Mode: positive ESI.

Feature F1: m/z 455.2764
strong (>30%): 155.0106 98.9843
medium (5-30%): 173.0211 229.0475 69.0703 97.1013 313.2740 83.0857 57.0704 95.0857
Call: Likely formula C21H43O8P ([M+H]+, ion C21H44O8P+). Confidence 0.96. Retention 5.1 min.
Assigned peaks: 57.0704 C4H9+ | 69.0703 C5H9+ | 83.0857 C6H11+ | 95.0857 C7H11+ | 97.1013 C7H13+ | 98.9843 H4O4P+ | 155.0106 C3H8O5P+ | 173.0211 C3H10O6P+ | 229.0475 C6H14O7P+ | 313.2740 C19H37O3+

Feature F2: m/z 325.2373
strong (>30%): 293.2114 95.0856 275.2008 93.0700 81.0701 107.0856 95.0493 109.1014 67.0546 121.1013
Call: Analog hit: FA 18:3;O | [M+H]+ | delta +30.0106 | +CH2O. Likely C19H32O4, observed as [M+H]+. Treat the relationship as a lead only. Retention 5.2 min.
Assigned peaks: 67.0546 C5H7+ | 81.0701 C6H9+ | 93.0700 C7H9+ | 95.0493 C6H7O+ | 95.0856 C7H11+ | 107.0856 C8H11+ | 109.1014 C8H13+

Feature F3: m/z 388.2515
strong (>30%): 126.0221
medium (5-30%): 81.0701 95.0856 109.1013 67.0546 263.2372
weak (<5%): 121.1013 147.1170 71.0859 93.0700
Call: Lipid FA 18:2 amide of taurine (C20H37NO4S, [M+H]+), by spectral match. Retention 5.2 min.
Assigned peaks: 81.0701 C6H9+ | 93.0700 C7H9+ | 95.0856 C7H11+ | 109.1013 C8H13+ | 126.0221 C2H8NO3S+ | 147.1170 C11H15+ | 263.2372 C18H31O+

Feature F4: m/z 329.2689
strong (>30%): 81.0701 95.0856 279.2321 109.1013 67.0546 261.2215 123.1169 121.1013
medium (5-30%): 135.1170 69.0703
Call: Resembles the [M+H]+ spectrum of FA 18:1;O2 (m/z 315.2530); the precursor differs by +CH2. Likely C19H36O4, observed as [M+H]+. The link is tentative. Retention 5.2 min.
Assigned peaks: 67.0546 C5H7+ | 69.0703 C5H9+ | 81.0701 C6H9+ | 95.0856 C7H11+ | 109.1013 C8H13+ | 123.1169 C9H15+ | 261.2215 C18H29O+ | 279.2321 C18H31O2+

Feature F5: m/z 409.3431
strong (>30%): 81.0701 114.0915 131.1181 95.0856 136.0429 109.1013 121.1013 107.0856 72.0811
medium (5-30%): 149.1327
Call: Likely formula C24H44N2O3 ([M+H]+, ion C24H45N2O3+). Confidence 0.71. Retention 5.4 min.
Assigned peaks: 72.0811 C4H10N+ | 81.0701 C6H9+ | 95.0856 C7H11+ | 107.0856 C8H11+ | 109.1013 C8H13+ | 114.0915 C6H12NO+ | 131.1181 C6H15N2O+ | 149.1327 C11H17+

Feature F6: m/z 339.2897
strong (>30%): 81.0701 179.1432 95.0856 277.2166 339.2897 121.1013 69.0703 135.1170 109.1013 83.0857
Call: The ion is C21H39O3+. Confidence 1.00. Retention 5.4 min.
Assigned peaks: 69.0703 C5H9+ | 81.0701 C6H9+ | 83.0857 C6H11+ | 95.0856 C7H11+ | 109.1013 C8H13+ | 179.1432 C12H19O+ | 277.2166 C18H29O2+ | 339.2897 C21H39O3+ (precursor)

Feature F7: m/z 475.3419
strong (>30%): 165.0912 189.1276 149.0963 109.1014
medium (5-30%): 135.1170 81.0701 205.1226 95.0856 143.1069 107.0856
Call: Best ion formula, uncertain: C29H47O5+. Confidence 0.69. Retention 5.4 min.
Assigned peaks: 81.0701 C6H9+ | 95.0856 C7H11+ | 107.0856 C8H11+ | 109.1014 C8H13+ | 143.1069 C8H15O2+ | 149.0963 C10H13O+ | 165.0912 C10H13O2+ | 189.1276 C13H17O+ | 205.1226 C13H17O2+

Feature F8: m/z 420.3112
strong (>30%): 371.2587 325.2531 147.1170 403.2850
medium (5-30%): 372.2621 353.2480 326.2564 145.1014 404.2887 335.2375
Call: The ion is C25H42NO4+. Confidence 1.00. Retention 5.5 min.
Assigned peaks: 145.1014 C11H13+ | 147.1170 C11H15+ | 325.2531 C23H33O+ | 335.2375 C24H31O+ | 353.2480 C24H33O2+ | 371.2587 C24H35O3+ | 403.2850 C25H39O4+

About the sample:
Sample origin: Mus musculus
Instrument: Q Exactive
Sample: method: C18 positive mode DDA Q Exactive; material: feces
Project: Maternal Infant Mouse Antibiotics
Accession: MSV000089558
